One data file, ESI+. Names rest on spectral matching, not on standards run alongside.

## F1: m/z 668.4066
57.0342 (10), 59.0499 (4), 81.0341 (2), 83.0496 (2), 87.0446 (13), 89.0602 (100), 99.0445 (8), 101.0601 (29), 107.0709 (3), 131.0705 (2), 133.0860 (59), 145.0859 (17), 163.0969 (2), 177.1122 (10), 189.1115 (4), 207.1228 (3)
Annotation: Likely formula C28H58O16 ([M+NH4]+, ion C28H62NO16+). Retention time: 206 s.
Peak formulas, by exact mass: 177.1122 C8H17O4+ | 145.0859 C7H13O3+ | 133.0860 C6H13O3+ | 101.0601 C5H9O2+ | 99.0445 C5H7O2+ | 89.0602 C4H9O2+ | 87.0446 C4H7O2+ | 59.0499 C3H7O+ | 57.0342 C3H5O+

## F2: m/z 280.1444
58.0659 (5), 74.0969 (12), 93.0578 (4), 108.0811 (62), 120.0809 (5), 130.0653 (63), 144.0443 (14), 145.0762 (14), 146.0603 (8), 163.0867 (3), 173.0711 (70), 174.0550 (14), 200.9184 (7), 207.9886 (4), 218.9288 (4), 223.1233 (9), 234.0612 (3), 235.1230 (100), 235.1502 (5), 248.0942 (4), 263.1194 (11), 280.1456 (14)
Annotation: Ion formula C17H18N3O+; adduct and structure open. Retention time: 208 s.
Peak formulas, by exact mass: 280.1456 C17H18N3O+ precursor | 263.1194 C17H15N2O+ (NH3 lost) | 235.1230 C16H15N2+ (CH3NO lost) | 223.1233 C15H15N2+ (C2H3NO lost) | 173.0711 C10H9N2O+ (C7H9N lost) | 146.0603 C9H8NO+ (C8H10N2 lost) | 145.0762 C9H9N2+ (C8H9NO lost) | 144.0443 C9H6NO+ (C8H12N2 lost) | 130.0653 C9H8N+ (C8H10N2O lost) | 120.0809 C8H10N+ (C9H8N2O lost) | 108.0811 C7H10N+ (C10H8N2O lost) | 58.0659 C3H8N+

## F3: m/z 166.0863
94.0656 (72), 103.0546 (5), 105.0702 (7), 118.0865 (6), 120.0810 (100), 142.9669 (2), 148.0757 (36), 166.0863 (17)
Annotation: C9H11NO2, seen as [M+H]+. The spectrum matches 2-Hydroxy-N-phenylpropanamide, c1cccc(NC(=O)C(C)O)c1 (MSI level 2). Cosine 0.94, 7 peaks. Retention time: 208 s.
Peak formulas, by exact mass: 166.0863 C9H12NO2+ precursor | 148.0757 C9H10NO+ (H2O lost) | 120.0810 C8H10N+ (CH2O2 lost) | 105.0702 C8H9+ (CH3NO2 lost) | 103.0546 C8H7+ (CH5NO2 lost) | 94.0656 C6H8N+ (C3H4O2 lost)

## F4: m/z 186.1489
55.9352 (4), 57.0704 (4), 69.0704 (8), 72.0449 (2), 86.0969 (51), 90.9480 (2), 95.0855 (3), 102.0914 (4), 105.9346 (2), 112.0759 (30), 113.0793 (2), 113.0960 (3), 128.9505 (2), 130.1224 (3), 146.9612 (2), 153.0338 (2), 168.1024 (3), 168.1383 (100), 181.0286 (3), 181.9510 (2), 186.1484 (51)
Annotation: Likely formula C10H19NO2 ([M+H]+, ion C10H20NO2+). Retention time: 207 s.
Peak formulas, by exact mass: 186.1484 C10H20NO2+ precursor | 168.1383 C10H18NO+ (H2O lost) | 112.0759 C6H10NO+ (C4H10O lost) | 86.0969 C5H12N+ (C5H8O2 lost) | 69.0704 C5H9+ (C5H11NO2 lost)

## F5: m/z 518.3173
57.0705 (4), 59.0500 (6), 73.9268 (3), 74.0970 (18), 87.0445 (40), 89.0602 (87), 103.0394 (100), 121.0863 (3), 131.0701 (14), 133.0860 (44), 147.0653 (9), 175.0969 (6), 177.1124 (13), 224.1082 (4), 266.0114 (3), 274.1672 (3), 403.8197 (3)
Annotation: Likely formula C22H44O12 ([M+NH4]+, ion C22H48NO12+). Likely class: Carboxylic acids and derivatives. Retention time: 206 s.
Candidates for C22H44O12 [M+NH4]+, with the chance of each: CCOC(=O)COCCOCCOCCOCCOCCOCCOCCOCCOCCO (in silico): 0.20 | COC(=O)CCOCCOCCOCCOCCOCCOCCOCCOCCOCCO: 0.03 | other: 0.77
Peak formulas, by exact mass: 177.1124 C8H17O4+ | 175.0969 C8H15O4+ | 147.0653 C6H11O4+ | 133.0860 C6H13O3+ | 131.0701 C6H11O3+ | 103.0394 C4H7O3+ | 89.0602 C4H9O2+ | 87.0445 C4H7O2+ | 59.0500 C3H7O+ | 57.0705 C4H9+

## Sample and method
Instrument: Q Exactive HF
Preparation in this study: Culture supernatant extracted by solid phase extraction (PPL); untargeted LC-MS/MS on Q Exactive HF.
Extract: solid phase extraction (PPL)
Material: culture supernatant
Dataset: Iron Oxidizing Bacteria Exo-Metabolomics
